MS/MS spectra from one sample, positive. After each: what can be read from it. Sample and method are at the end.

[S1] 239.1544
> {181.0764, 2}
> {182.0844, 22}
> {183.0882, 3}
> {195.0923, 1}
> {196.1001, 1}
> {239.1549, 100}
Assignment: Ion formula C16H19N2+; adduct and structure open. Estimated probability 1.00. It comes off at 12.7 min.
Assigned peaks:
  239.1549 C16H19N2+ (precursor)
  195.0923 C13H11N2+ (loss of C3H8)
  182.0844 C12H10N2+•
  181.0764 C12H9N2+ (loss of C4H10)

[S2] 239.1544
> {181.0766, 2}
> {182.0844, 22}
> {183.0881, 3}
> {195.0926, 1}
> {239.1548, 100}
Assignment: Ion formula C16H19N2+; adduct and structure open. Estimated probability 1.00. It comes off at 12.8 min.
Assigned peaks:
  239.1548 C16H19N2+ (precursor)
  195.0926 C13H11N2+ (loss of C3H8)
  182.0844 C12H10N2+•
  181.0766 C12H9N2+ (loss of C4H10)

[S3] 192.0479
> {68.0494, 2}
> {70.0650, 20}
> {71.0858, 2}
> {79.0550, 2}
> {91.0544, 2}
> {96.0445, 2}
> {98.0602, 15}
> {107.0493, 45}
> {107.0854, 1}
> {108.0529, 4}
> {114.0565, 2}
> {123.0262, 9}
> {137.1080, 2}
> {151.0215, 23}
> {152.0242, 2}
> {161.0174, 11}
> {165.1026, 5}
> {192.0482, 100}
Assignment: Ion formula C10H10NOS+; adduct and structure open. Estimated probability 0.99. It comes off at 12.8 min.
Assigned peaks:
  192.0482 C10H10NOS+ (precursor)
  151.0215 C8H7OS+ (loss of C2H3N)
  123.0262 C7H7S+ (loss of C3H3NO)
  107.0493 C7H7O+ (loss of C3H3NS)
  96.0445 C5H6NO+ (loss of C5H4S)
  91.0544 C7H7+ (loss of C3H3NOS)
  68.0494 C4H6N+ (loss of C6H4OS)

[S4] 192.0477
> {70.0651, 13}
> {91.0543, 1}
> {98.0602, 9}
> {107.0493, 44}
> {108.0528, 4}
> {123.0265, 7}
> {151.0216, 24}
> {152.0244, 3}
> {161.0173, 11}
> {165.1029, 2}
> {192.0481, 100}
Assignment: Ion formula C10H10NOS+; adduct and structure open. Estimated probability 0.99. It comes off at 12.8 min.
Assigned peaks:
  192.0481 C10H10NOS+ (precursor)
  151.0216 C8H7OS+ (loss of C2H3N)
  123.0265 C7H7S+ (loss of C3H3NO)
  107.0493 C7H7O+ (loss of C3H3NS)

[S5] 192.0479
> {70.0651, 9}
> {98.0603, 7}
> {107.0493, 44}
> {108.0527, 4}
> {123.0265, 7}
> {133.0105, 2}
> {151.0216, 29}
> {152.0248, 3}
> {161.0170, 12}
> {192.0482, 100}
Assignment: Ion formula C10H10NOS+; adduct and structure open. Estimated probability 0.99. It comes off at 12.8 min.
Assigned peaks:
  192.0482 C10H10NOS+ (precursor)
  151.0216 C8H7OS+ (loss of C2H3N)
  123.0265 C7H7S+ (loss of C3H3NO)
  107.0493 C7H7O+ (loss of C3H3NS)

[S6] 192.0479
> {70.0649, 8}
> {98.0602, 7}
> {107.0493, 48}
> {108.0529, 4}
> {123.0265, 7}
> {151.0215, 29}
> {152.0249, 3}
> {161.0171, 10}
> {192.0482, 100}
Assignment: Ion formula C10H10NOS+; adduct and structure open. Estimated probability 0.99. It comes off at 12.9 min.
Assigned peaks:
  192.0482 C10H10NOS+ (precursor)
  151.0215 C8H7OS+ (loss of C2H3N)
  123.0265 C7H7S+ (loss of C3H3NO)
  107.0493 C7H7O+ (loss of C3H3NS)

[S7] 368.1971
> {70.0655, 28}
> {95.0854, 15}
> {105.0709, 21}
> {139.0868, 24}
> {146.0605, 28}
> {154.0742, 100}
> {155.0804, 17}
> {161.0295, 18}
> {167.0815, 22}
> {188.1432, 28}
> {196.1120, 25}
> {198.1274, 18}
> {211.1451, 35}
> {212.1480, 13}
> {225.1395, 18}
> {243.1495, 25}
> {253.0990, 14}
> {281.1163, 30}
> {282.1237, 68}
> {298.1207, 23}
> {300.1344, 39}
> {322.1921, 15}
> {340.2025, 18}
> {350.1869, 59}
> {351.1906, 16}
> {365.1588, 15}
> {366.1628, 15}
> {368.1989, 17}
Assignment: Ion formula C21H26N3O3+; adduct and structure open. Estimated probability 0.99. It comes off at 13.1 min.
Assigned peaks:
  368.1989 C21H26N3O3+ (precursor)
  350.1869 C21H24N3O2+ (loss of H2O)
  340.2025 C20H26N3O2+ (loss of CO)
  322.1921 C20H24N3O+ (loss of CH2O2)
  300.1344 C16H18N3O3+ (loss of C5H8)
  298.1207 C16H16N3O3+ (loss of C5H10)
  282.1237 C16H16N3O2+ (loss of C5H10O)
  281.1163 C16H15N3O2+•
  243.1495 C15H19N2O+ (loss of C6H7NO2)
  225.1395 C15H17N2+ (loss of C6H9NO3)
  211.1451 C11H19N2O2+ (loss of C10H7NO)
  198.1274 C14H16N+ (loss of C7H10N2O3)
  196.1120 C14H14N+ (loss of C7H12N2O3)
  188.1432 C13H18N+ (loss of C8H8N2O3)
  167.0815 C8H11N2O2+
  154.0742 C7H10N2O2+•
  146.0605 C9H8NO+
  139.0868 C7H11N2O+
  105.0709 C8H9+
  95.0854 C7H11+
  70.0655 C4H8N+

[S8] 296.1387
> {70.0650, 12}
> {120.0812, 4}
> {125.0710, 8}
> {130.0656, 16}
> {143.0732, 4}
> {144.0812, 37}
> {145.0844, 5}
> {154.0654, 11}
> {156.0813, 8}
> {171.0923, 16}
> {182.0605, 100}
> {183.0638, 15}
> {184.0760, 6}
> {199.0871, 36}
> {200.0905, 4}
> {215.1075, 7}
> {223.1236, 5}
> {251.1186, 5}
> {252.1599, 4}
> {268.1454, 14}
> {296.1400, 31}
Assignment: Ion formula C17H18N3O2+; adduct and structure open. Estimated probability 1.00. It comes off at 13.1 min.
Assigned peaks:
  296.1400 C17H18N3O2+ (precursor)
  268.1454 C16H18N3O+ (loss of CO)
  251.1186 C16H15N2O+ (loss of CH3NO)
  223.1236 C15H15N2+ (loss of C2H3NO2)
  215.1075 C14H15O2+ (loss of C3H3N3)
  199.0871 C12H11N2O+ (loss of C5H7NO)
  184.0760 C12H10NO+ (loss of C5H8N2O)
  182.0605 C12H8NO+ (loss of C5H10N2O)
  171.0923 C11H11N2+ (loss of C6H7NO2)
  156.0813 C11H10N+ (loss of C6H8N2O2)
  154.0654 C11H8N+ (loss of C6H10N2O2)
  144.0812 C10H10N+ (loss of C7H8N2O2)
  130.0656 C9H8N+ (loss of C8H10N2O2)
  125.0710 C6H9N2O+ (loss of C11H9NO)
  120.0812 C8H10N+ (loss of C9H8N2O2)
  70.0650 C4H8N+

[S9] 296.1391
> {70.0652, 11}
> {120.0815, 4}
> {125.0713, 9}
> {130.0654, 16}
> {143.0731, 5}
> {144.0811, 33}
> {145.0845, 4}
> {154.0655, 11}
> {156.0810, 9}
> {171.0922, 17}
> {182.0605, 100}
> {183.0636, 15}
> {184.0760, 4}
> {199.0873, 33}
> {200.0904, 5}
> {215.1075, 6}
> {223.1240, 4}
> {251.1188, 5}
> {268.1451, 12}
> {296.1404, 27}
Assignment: Ion formula C17H18N3O2+; adduct and structure open. Estimated probability 1.00. It comes off at 13.1 min.
Assigned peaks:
  296.1404 C17H18N3O2+ (precursor)
  268.1451 C16H18N3O+ (loss of CO)
  251.1188 C16H15N2O+ (loss of CH3NO)
  223.1240 C15H15N2+ (loss of C2H3NO2)
  215.1075 C14H15O2+ (loss of C3H3N3)
  199.0873 C12H11N2O+ (loss of C5H7NO)
  184.0760 C12H10NO+ (loss of C5H8N2O)
  182.0605 C12H8NO+ (loss of C5H10N2O)
  171.0922 C11H11N2+ (loss of C6H7NO2)
  156.0810 C11H10N+ (loss of C6H8N2O2)
  154.0655 C11H8N+ (loss of C6H10N2O2)
  144.0811 C10H10N+ (loss of C7H8N2O2)
  130.0654 C9H8N+ (loss of C8H10N2O2)
  125.0713 C6H9N2O+ (loss of C11H9NO)
  70.0652 C4H8N+

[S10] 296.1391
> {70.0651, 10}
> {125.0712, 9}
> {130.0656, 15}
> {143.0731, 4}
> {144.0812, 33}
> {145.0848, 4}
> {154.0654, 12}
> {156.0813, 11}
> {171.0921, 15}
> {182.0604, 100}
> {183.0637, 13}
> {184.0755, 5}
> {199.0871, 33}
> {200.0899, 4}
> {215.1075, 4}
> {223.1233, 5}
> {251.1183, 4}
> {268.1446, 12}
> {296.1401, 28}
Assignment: Ion formula C17H18N3O2+; adduct and structure open. Estimated probability 1.00. It comes off at 13.2 min.
Assigned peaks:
  296.1401 C17H18N3O2+ (precursor)
  268.1446 C16H18N3O+ (loss of CO)
  223.1233 C15H15N2+ (loss of C2H3NO2)
  199.0871 C12H11N2O+ (loss of C5H7NO)
  184.0755 C12H10NO+ (loss of C5H8N2O)
  182.0604 C12H8NO+ (loss of C5H10N2O)
  171.0921 C11H11N2+ (loss of C6H7NO2)
  156.0813 C11H10N+ (loss of C6H8N2O2)
  154.0654 C11H8N+ (loss of C6H10N2O2)
  144.0812 C10H10N+ (loss of C7H8N2O2)
  130.0656 C9H8N+ (loss of C8H10N2O2)
  125.0712 C6H9N2O+ (loss of C11H9NO)
  70.0651 C4H8N+

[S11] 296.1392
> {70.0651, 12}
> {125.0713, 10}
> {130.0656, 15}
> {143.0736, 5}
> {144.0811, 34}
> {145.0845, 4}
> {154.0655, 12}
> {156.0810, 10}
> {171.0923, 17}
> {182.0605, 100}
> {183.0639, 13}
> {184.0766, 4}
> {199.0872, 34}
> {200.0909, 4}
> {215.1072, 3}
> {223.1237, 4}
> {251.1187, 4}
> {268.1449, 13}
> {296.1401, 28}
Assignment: Ion C17H18N3O2+, likely [M+H]+ of C17H17N3O2; structure open. Estimated probability 0.96. It comes off at 13.2 min.
Assigned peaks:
  296.1401 C17H18N3O2+ (precursor)
  268.1449 C16H18N3O+ (loss of CO)
  251.1187 C16H15N2O+ (loss of CH3NO)
  223.1237 C15H15N2+ (loss of C2H3NO2)
  199.0872 C12H11N2O+ (loss of C5H7NO)
  184.0766 C12H10NO+ (loss of C5H8N2O)
  182.0605 C12H8NO+ (loss of C5H10N2O)
  171.0923 C11H11N2+ (loss of C6H7NO2)
  156.0810 C11H10N+ (loss of C6H8N2O2)
  154.0655 C11H8N+ (loss of C6H10N2O2)
  144.0811 C10H10N+ (loss of C7H8N2O2)
  130.0656 C9H8N+ (loss of C8H10N2O2)
  125.0713 C6H9N2O+ (loss of C11H9NO)
  70.0651 C4H8N+
Structure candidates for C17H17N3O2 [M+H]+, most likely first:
  O=C1C2Cc3c([nH]c4ccccc34)CN2C(=O)C2CCCN12 (48%)
  Cc1[nH]c2ccccc2c1C=C1NC(=O)C2CCCN2C1=O (5%)
  O=C1C2Cc3c([nH]c4ccccc34)CN2C(=O)CN1C1CC1 (4%)
  none of these (43%)

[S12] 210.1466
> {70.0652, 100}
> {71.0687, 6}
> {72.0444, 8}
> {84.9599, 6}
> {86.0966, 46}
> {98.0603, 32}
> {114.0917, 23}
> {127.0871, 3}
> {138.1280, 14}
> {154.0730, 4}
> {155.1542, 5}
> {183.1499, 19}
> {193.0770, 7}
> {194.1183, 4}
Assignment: Ion C10H21NNaO2+, likely [M+Na]+ of C10H21NO2; structure open. Another ion of the same compound would help confirm this. Estimated probability 0.90. It comes off at 13.2 min.
Assigned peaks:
  138.1280 C9H16N+ (loss of CH5NaO2)
  114.0917 C6H12NO+ (loss of C4H9NaO)
  98.0603 C5H8NO+ (loss of C5H13NaO)
  86.0966 C5H12N+ (loss of C5H9NaO2)
  72.0444 C3H6NO+ (loss of C7H15NaO)
  70.0652 C4H8N+ (loss of C6H13NaO2)

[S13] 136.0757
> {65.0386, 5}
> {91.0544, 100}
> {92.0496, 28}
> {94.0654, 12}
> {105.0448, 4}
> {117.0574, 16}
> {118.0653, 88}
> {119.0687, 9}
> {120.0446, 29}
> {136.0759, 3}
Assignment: Ion formula C8H10NO+; adduct and structure open. Estimated probability 1.00. It comes off at 13.2 min.
Assigned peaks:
  136.0759 C8H10NO+ (precursor)
  120.0446 C7H6NO+ (loss of CH4)
  118.0653 C8H8N+ (loss of H2O)
  117.0574 C8H7N+•
  94.0654 C6H8N+ (loss of C2H2O)
  92.0496 C6H6N+ (loss of C2H4O)
  91.0544 C7H7+ (loss of CH3NO)
  65.0386 C5H5+ (loss of C3H5NO)

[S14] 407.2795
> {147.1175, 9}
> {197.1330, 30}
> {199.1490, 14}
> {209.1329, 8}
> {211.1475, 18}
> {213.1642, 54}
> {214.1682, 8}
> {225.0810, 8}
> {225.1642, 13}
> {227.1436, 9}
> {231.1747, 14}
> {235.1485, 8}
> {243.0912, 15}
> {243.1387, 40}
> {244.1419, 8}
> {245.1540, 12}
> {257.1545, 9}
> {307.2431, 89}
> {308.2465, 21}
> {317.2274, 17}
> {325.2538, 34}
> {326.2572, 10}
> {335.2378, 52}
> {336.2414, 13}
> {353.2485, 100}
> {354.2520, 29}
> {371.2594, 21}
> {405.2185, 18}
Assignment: Formula C24H38O5, ion [M+H]+. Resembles 3-alpha-7-beta-12-keto (CC(CCC(=O)O)C1CCC2C3C(O)CC4CC(O)CCC4(C)C3CC(=O)C12C) but not peak for peak; possibly an isomer. It comes off at 13.5 min.
Assigned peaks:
  371.2594 C24H35O3+ (loss of 2 H2O)
  353.2485 C24H33O2+ (loss of 3 H2O)
  335.2378 C24H31O+ (loss of H8O4)
  325.2538 C23H33O+ (loss of CH6O4)
  317.2274 C24H29+ (loss of H10O5)
  307.2431 C23H31+ (loss of CH8O5)
  245.1540 C16H21O2+ (loss of C8H18O3)
  231.1747 C16H23O+ (loss of C8H16O4)
  213.1642 C16H21+ (loss of C8H18O5)
  209.1329 C16H17+ (loss of C8H22O5)
  199.1490 C15H19+
  197.1330 C15H17+
  147.1175 C11H15+

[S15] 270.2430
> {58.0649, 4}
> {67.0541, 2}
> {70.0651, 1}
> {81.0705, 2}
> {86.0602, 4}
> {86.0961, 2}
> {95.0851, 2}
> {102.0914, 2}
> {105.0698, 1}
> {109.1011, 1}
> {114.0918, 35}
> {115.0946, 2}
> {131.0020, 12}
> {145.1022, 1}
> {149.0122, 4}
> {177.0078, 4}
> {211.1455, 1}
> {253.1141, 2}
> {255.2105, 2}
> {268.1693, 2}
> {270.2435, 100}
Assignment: Ion formula C16H32NO2+; adduct and structure open. Estimated probability 0.96. It comes off at 13.5 min.
Assigned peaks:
  270.2435 C16H32NO2+ (precursor)
  114.0918 C6H12NO+ (loss of C10H20O)
  102.0914 C5H12NO+ (loss of C11H20O)
  95.0851 C7H11+ (loss of C9H21NO2)
  86.0961 C5H12N+ (loss of C11H20O2)
  86.0602 C4H8NO+ (loss of C12H24O)
  81.0705 C6H9+ (loss of C10H23NO2)
  67.0541 C5H7+
  58.0649 C3H8N+

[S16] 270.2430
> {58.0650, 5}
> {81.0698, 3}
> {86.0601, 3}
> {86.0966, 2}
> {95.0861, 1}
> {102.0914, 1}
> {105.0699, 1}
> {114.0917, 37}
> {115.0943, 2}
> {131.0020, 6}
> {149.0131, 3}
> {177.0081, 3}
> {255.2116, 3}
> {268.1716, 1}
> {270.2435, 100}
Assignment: Ion formula C16H32NO2+; adduct and structure open. Estimated probability 0.96. It comes off at 13.5 min.
Assigned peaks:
  270.2435 C16H32NO2+ (precursor)
  114.0917 C6H12NO+ (loss of C10H20O)
  86.0966 C5H12N+ (loss of C11H20O2)
  86.0601 C4H8NO+ (loss of C12H24O)
  81.0698 C6H9+ (loss of C10H23NO2)
  58.0650 C3H8N+

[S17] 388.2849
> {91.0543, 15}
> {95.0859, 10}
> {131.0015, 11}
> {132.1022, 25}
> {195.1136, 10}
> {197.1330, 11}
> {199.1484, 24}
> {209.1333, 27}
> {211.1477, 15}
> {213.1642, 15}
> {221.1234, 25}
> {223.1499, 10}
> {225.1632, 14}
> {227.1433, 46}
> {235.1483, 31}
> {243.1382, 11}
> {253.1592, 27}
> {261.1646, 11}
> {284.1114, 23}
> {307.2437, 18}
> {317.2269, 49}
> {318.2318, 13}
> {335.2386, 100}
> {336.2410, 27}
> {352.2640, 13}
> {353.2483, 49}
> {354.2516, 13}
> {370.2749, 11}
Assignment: Ion formula probably C24H38NO3+. Estimated probability 0.82. It comes off at 13.6 min.
Assigned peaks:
  370.2749 C24H36NO2+ (loss of H2O)
  353.2483 C24H33O2+ (loss of H2O + NH3)
  352.2640 C24H34NO+ (loss of 2 H2O)
  335.2386 C24H31O+ (loss of 2 H2O + NH3)
  317.2269 C24H29+ (loss of H9NO3)
  307.2437 C23H31+ (loss of CH7NO3)
  243.1382 C16H19O2+ (loss of C8H19NO)
  227.1433 C16H19O+ (loss of C8H19NO2)
  225.1632 C17H21+ (loss of C7H17NO3)
  213.1642 C16H21+ (loss of C8H17NO3)
  211.1477 C16H19+ (loss of C8H19NO3)
  209.1333 C16H17+ (loss of C8H21NO3)
  199.1484 C15H19+ (loss of C9H19NO3)
  197.1330 C15H17+ (loss of C9H21NO3)
  132.1022 C6H14NO2+
  95.0859 C7H11+
  91.0543 C7H7+
Structure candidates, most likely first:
  CC(CCC(N)=O)C1CCC2C3C(=O)CC4CC(O)CCC4(C)C3CC(O)C12C as [M+H-H2O]+ (in silico) (10%)
  CC(CCC(N)=O)C1CCC2C3C(=O)CC4CC(O)CCC4(C)C3C=CC12C as [M+H]+ (in silico) (4%)
  none of these (86%)

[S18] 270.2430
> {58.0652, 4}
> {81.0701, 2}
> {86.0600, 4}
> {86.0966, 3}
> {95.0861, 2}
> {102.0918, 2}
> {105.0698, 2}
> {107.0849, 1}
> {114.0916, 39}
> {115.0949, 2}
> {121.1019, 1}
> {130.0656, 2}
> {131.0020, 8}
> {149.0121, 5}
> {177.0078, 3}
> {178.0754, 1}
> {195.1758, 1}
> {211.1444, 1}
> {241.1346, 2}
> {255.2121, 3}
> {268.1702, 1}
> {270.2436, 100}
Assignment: Ion formula C16H32NO2+; adduct and structure open. Estimated probability 0.96. It comes off at 13.6 min.
Assigned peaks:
  270.2436 C16H32NO2+ (precursor)
  114.0916 C6H12NO+ (loss of C10H20O)
  105.0698 C8H9+ (loss of C8H23NO2)
  102.0918 C5H12NO+ (loss of C11H20O)
  95.0861 C7H11+ (loss of C9H21NO2)
  86.0966 C5H12N+ (loss of C11H20O2)
  86.0600 C4H8NO+ (loss of C12H24O)
  81.0701 C6H9+ (loss of C10H23NO2)
  58.0652 C3H8N+

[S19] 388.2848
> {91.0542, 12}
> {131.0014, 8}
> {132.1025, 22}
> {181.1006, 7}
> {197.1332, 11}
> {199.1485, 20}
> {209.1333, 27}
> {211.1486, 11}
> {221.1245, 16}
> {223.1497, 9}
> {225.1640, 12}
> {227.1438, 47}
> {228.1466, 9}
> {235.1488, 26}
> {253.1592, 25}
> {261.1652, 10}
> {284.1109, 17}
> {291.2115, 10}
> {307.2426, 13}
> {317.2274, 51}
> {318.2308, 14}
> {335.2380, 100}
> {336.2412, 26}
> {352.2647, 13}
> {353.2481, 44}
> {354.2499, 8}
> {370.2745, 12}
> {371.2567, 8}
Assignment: Ion formula probably C24H38NO3+. Estimated probability 0.82. It comes off at 13.6 min.
Assigned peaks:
  370.2745 C24H36NO2+ (loss of H2O)
  353.2481 C24H33O2+ (loss of H2O + NH3)
  352.2647 C24H34NO+ (loss of 2 H2O)
  335.2380 C24H31O+ (loss of 2 H2O + NH3)
  317.2274 C24H29+ (loss of H9NO3)
  307.2426 C23H31+ (loss of CH7NO3)
  291.2115 C22H27+ (loss of C2H11NO3)
  227.1438 C16H19O+ (loss of C8H19NO2)
  225.1640 C17H21+ (loss of C7H17NO3)
  211.1486 C16H19+ (loss of C8H19NO3)
  209.1333 C16H17+ (loss of C8H21NO3)
  199.1485 C15H19+ (loss of C9H19NO3)
  197.1332 C15H17+ (loss of C9H21NO3)
  181.1006 C14H13+
  132.1025 C6H14NO2+
  91.0542 C7H7+
Structure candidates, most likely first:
  CC(CCC(N)=O)C1CCC2C3C(=O)CC4CC(O)CCC4(C)C3CC(O)C12C as [M+H-H2O]+ (in silico) (10%)
  CC(CCC(N)=O)C1CCC2C3C(=O)CC4CC(O)CCC4(C)C3C=CC12C as [M+H]+ (in silico) (4%)
  none of these (86%)

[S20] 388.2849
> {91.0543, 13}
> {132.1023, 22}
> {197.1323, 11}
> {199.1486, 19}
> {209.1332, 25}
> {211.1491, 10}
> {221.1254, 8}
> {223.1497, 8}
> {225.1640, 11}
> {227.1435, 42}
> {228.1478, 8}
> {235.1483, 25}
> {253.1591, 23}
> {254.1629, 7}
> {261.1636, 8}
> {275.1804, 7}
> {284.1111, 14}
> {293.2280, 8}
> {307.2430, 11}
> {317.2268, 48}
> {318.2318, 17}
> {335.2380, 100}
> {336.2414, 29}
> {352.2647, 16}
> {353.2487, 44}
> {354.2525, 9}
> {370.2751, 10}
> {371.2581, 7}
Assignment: Ion formula probably C24H38NO3+. Estimated probability 0.82. It comes off at 13.6 min.
Assigned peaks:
  371.2581 C24H35O3+ (loss of NH3)
  370.2751 C24H36NO2+ (loss of H2O)
  353.2487 C24H33O2+ (loss of H2O + NH3)
  352.2647 C24H34NO+ (loss of 2 H2O)
  335.2380 C24H31O+ (loss of 2 H2O + NH3)
  317.2268 C24H29+ (loss of H9NO3)
  307.2430 C23H31+ (loss of CH7NO3)
  293.2280 C22H29+ (loss of C2H9NO3)
  275.1804 C21H23+ (loss of C3H15NO3)
  227.1435 C16H19O+ (loss of C8H19NO2)
  225.1640 C17H21+ (loss of C7H17NO3)
  211.1491 C16H19+ (loss of C8H19NO3)
  209.1332 C16H17+ (loss of C8H21NO3)
  199.1486 C15H19+ (loss of C9H19NO3)
  197.1323 C15H17+ (loss of C9H21NO3)
  132.1023 C6H14NO2+
  91.0543 C7H7+
Structure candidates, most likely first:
  CC(CCC(N)=O)C1CCC2C3C(=O)CC4CC(O)CCC4(C)C3CC(O)C12C as [M+H-H2O]+ (in silico) (10%)
  CC(CCC(N)=O)C1CCC2C3C(=O)CC4CC(O)CCC4(C)C3C=CC12C as [M+H]+ (in silico) (4%)
  none of these (86%)

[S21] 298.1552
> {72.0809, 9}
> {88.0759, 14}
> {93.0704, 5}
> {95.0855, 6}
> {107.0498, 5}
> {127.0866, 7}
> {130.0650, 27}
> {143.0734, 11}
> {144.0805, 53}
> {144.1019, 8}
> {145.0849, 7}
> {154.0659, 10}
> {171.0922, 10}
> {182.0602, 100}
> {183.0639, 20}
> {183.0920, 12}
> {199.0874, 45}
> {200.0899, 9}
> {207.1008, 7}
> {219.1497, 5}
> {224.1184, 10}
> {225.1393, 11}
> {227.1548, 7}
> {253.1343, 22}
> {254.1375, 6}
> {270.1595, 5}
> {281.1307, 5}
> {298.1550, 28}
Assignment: Ion C17H20N3O2+, likely [M+H]+ of C17H19N3O2; structure open. Estimated probability 0.94. It comes off at 13.7 min.
Assigned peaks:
  298.1550 C17H20N3O2+ (precursor)
  270.1595 C16H20N3O+ (loss of CO)
  253.1343 C16H17N2O+ (loss of CH3NO)
  227.1548 C15H19N2+ (loss of C2HNO2)
  225.1393 C15H17N2+ (loss of C2H3NO2)
  224.1184 C14H14N3+ (loss of C3H6O2)
  199.0874 C12H11N2O+ (loss of C5H9NO)
  183.0920 C12H11N2+ (loss of C5H9NO2)
  182.0602 C12H8NO+ (loss of C5H12N2O)
  171.0922 C11H11N2+ (loss of C6H9NO2)
  154.0659 C11H8N+ (loss of C6H12N2O2)
  144.1019 C7H14NO2+ (loss of C10H6N2)
  144.0805 C10H10N+ (loss of C7H10N2O2)
  143.0734 C10H9N+•
  130.0650 C9H8N+ (loss of C8H12N2O2)
  127.0866 C6H11N2O+ (loss of C11H9NO)
  107.0498 C7H7O+ (loss of C10H13N3O)
  95.0855 C7H11+
  93.0704 C7H9+
  88.0759 C4H10NO+
  72.0809 C4H10N+
Structure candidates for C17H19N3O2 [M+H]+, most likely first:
  CC(C)C1NC(=O)C2Cc3c([nH]c4ccccc34)CN2C1=O (38%)
  CCCN1CC(=O)N2Cc3[nH]c4ccccc4c3CC2C1=O (18%)
  none of these (44%)

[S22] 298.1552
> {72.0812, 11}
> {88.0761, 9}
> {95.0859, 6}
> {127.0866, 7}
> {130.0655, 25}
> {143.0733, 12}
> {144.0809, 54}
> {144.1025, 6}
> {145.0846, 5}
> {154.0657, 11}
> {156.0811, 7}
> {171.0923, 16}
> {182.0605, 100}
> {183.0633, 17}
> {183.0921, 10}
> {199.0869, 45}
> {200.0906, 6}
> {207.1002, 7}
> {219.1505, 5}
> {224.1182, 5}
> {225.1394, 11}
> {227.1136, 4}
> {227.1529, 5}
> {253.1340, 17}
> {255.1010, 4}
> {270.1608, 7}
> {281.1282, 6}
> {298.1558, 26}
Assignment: Ion C17H20N3O2+, likely [M+H]+ of C17H19N3O2; structure open. Estimated probability 0.95. It comes off at 13.7 min.
Assigned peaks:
  298.1558 C17H20N3O2+ (precursor)
  281.1282 C17H17N2O2+ (loss of NH3)
  270.1608 C16H20N3O+ (loss of CO)
  253.1340 C16H17N2O+ (loss of CH3NO)
  225.1394 C15H17N2+ (loss of C2H3NO2)
  224.1182 C14H14N3+ (loss of C3H6O2)
  199.0869 C12H11N2O+ (loss of C5H9NO)
  183.0921 C12H11N2+ (loss of C5H9NO2)
  182.0605 C12H8NO+ (loss of C5H12N2O)
  171.0923 C11H11N2+ (loss of C6H9NO2)
  156.0811 C11H10N+ (loss of C6H10N2O2)
  154.0657 C11H8N+ (loss of C6H12N2O2)
  144.1025 C7H14NO2+ (loss of C10H6N2)
  144.0809 C10H10N+ (loss of C7H10N2O2)
  143.0733 C10H9N+•
  130.0655 C9H8N+ (loss of C8H12N2O2)
  127.0866 C6H11N2O+ (loss of C11H9NO)
  95.0859 C7H11+
  88.0761 C4H10NO+
  72.0812 C4H10N+
Structure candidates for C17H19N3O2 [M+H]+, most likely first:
  CC(C)C1NC(=O)C2Cc3c([nH]c4ccccc34)CN2C1=O (38%)
  CCCN1CC(=O)N2Cc3[nH]c4ccccc4c3CC2C1=O (18%)
  none of these (44%)

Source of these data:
Mass spectrometer: maXis
Preparation in this study: Cultures grown in DMBgly, KsB, MM9 or R4 media; extracts analysed by LC-MS/MS on a maXis qTOF.
Run type: medium control
Medium: KsB
Dataset: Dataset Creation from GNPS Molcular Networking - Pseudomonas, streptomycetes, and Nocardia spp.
